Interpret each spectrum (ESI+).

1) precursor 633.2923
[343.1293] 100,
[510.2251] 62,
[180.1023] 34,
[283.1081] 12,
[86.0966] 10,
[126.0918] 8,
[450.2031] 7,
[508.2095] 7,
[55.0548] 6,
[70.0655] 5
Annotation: Peaks explained: 510.2251 C27H32N3O7+, 343.1293 C18H19N2O5+, 180.1023 C10H14NO2+. C34H41N4O8+; most likely C34H40N4O8 as [M+H]+. No structure assigned. Estimated probability 0.96. RT = 201 s

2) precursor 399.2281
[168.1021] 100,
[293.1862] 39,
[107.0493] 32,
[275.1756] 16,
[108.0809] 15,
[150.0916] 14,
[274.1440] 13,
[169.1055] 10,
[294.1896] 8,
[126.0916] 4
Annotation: Main product ions: 293.1862 C16H25N2O3+, 275.1756 C16H23N2O2+, 168.1021 C9H14NO2+, 150.0916 C9H12NO+, 108.0809 C7H10N+, 107.0493 C7H7O+. C23H31N2O4+; most likely C23H30N2O4 as [M+H]+. No structure assigned. Estimated probability 0.85. RT = 228 s

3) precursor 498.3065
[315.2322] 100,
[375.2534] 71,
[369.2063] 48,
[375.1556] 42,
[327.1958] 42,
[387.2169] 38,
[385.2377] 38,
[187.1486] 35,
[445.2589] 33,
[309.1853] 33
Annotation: Assigned ions: 375.2534 C23H35O4+, 315.2322 C21H31O2+. The ion is C26H44NO8+. Estimated probability 0.93. RT = 208 s

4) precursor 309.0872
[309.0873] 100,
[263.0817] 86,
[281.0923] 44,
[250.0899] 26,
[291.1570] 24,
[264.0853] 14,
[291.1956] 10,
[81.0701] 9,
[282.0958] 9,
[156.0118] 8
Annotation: Assigned ions: 281.0923 C16H13N2O3+, 263.0817 C16H11N2O2+. C17H13N2O4+; most likely C17H12N2O4 as [M+H]+. No structure assigned. Estimated probability 0.92. RT = 209 s.
Possible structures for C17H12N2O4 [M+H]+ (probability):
- Flazin, O=C(O)c1cc2c([nH]c3ccccc32)c(-c2ccc(CO)o2)n1 47%
- O=C(O)c1ccc2c(=O)n3c(c(O)c2n1)-c1ccccc1CC3 7%
- none of these 46%

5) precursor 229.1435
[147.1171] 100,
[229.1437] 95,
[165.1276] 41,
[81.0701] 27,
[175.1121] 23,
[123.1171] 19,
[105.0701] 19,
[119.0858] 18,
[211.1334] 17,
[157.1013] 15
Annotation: Peaks explained: 175.1121 C12H15O+, 165.1276 C11H17O+, 147.1171 C11H15+, 81.0701 C6H9+. [M+H]+ of C12H20O4. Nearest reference: FA 12:2;O2; the fit is partial. RT = 220 s

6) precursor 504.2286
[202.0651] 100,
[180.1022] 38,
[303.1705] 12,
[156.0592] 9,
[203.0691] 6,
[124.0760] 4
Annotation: No confident match or formula. RT = 199 s

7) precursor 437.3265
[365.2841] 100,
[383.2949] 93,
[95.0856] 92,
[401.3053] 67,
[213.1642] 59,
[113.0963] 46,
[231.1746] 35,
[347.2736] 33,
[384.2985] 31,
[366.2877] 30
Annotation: Level 3: related to the [M+H]+ ion of 5beta-Bufol, CC(CCCC(C)(O)CO)C1CCC2C3C(O)CC4CC(O)CCC4(C)C3CC(O)C12C, with -CH4 (-16.0313 Da). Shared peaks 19, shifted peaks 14. Ion C26H45O5+, neutral C26H44O5. The link is tentative. RT = 235 s

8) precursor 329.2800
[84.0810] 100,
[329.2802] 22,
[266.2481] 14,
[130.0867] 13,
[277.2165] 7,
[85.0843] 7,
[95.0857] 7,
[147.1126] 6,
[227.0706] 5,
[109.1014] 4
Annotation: Assigned ions: 266.2481 C17H32NO+, 130.0867 C6H12NO2+, 84.0810 C5H10N+. C18H37N2O3+; most likely C18H36N2O3 as [M+H]+. No structure assigned. Estimated probability 0.91. RT = 255 s.
Possible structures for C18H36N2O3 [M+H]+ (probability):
- Lauroyl Lysine, CCCCCCCCCCCC(=O)NCCCCC(N)C(=O)O 19%
- Lys-C12:0, CCCCCCCCCCCC(=O)NC(CCCCN)C(=O)O 8%
- none of these 73%

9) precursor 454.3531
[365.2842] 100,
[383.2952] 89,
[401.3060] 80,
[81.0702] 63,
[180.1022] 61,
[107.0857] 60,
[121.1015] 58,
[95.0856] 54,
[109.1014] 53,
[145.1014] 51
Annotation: Main product ions: 401.3060 C26H41O3+, 383.2952 C26H39O2+, 365.2842 C26H37O+, 180.1022 C10H14NO2+, 107.0857 C8H11+, 81.0702 C6H9+. The ion is C26H48NO5+. Estimated probability 0.99. RT = 236 s

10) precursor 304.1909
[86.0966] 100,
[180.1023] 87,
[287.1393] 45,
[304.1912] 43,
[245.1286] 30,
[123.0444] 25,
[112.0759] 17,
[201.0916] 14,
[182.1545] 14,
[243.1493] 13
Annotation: The ion is C18H26NO3+. Estimated probability 0.99. RT = 243 s

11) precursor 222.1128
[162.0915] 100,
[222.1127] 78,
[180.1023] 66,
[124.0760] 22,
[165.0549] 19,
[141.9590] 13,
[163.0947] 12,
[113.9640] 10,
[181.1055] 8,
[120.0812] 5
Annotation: The ion is C12H16NO3+. Estimated probability 0.96. RT = 200 s

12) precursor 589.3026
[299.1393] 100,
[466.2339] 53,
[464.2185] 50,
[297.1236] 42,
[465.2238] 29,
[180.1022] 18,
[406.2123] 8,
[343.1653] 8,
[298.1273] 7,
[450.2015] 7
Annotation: Main product ions: 466.2339 C26H32N3O5+, 464.2185 C26H30N3O5+, 299.1393 C17H19N2O3+, 297.1236 C17H17N2O3+. C33H41N4O6+; most likely C33H40N4O6 as [M+H]+. No structure assigned. Estimated probability 0.93. RT = 225 s

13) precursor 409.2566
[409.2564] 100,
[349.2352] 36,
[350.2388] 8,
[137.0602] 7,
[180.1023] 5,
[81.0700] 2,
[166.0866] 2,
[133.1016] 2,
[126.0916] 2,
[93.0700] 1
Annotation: Fragment formulas: 349.2352 C19H34NaO4+, 137.0602 C8H9O2+, 81.0700 C6H9+. C21H38NaO6+; most likely C21H38O6 as [M+Na]+. No structure assigned. Estimated probability 0.90. RT = 210 s

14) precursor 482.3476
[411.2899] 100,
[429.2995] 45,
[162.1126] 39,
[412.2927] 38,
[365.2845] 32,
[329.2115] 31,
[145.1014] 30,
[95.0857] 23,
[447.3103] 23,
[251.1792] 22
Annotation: Assigned ions: 429.2995 C27H41O4+, 411.2899 C27H39O3+, 162.1126 C7H16NO3+. The ion is C27H48NO6+. Estimated probability 0.99. RT = 254 s

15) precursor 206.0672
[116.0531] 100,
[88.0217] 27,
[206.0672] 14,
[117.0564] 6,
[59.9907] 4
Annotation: C8H16NOS2+; most likely C8H15NOS2 as [M+H]+. No structure assigned. Estimated probability 0.99. RT = 241 s.
Possible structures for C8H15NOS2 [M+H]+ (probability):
- oxiran-2-ylmethyl N,N-diethylcarbamodithioate, CCN(CC)C(=S)SCC1CO1 17%
- 2-oxopropyl N,N-diethylcarbamodithioate, CCN(CC)C(=S)SCC(C)=O 9%
- none of these 74%

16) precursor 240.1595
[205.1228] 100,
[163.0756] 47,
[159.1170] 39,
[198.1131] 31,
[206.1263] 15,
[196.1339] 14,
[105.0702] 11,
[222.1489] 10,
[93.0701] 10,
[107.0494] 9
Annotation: Fragment formulas: 205.1228 C13H17O2+, 198.1131 C10H16NO3+, 163.0756 C10H11O2+, 159.1170 C12H15+. The ion is C13H22NO3+. Estimated probability 1.00. RT = 204 s

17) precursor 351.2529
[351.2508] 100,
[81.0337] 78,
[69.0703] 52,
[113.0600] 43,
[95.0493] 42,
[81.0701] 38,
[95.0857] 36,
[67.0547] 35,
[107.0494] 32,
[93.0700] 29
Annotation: Unassigned. RT = 258 s

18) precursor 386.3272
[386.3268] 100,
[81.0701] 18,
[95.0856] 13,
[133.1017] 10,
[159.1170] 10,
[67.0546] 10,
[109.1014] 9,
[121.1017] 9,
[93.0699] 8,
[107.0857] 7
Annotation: Fragment formulas: 133.1017 C10H13+, 95.0856 C7H11+, 81.0701 C6H9+. Precursor ion composition C22H44NO4+; no structure assigned. RT = 224 s

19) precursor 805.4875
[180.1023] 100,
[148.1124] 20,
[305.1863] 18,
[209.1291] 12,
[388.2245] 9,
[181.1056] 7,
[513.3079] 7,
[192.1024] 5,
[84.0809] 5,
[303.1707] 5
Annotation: No confident match or formula. RT = 240 s

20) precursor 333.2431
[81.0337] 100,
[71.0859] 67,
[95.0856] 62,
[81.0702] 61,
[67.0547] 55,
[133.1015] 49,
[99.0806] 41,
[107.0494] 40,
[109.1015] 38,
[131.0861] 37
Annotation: Main product ions: 95.0856 C7H11+, 81.0702 C6H9+, 71.0859 C5H11+, 67.0547 C5H7+. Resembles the [M+H]+ spectrum of FA 20:4 (m/z 305.2475); the precursor differs by +CO. (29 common, 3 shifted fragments) That gives C21H32O3 ([M+H]+). The formula is firmer than the structure. RT = 259 s

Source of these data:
Sample origin: Homo sapiens
Instrument: Q Exactive
Preparation in this study: Feces extracted with methanol-water (1:1), sulfadimethoxine internal standard; reverse phase C18 LC, Q Exactive, electrospray positive mode.
Sample: treatment: omnivore diet; method: Q Exactive, C18 reverse phase, positive mode; material: feces; extract: methanol-water (1:1); material form: lyophilized
Data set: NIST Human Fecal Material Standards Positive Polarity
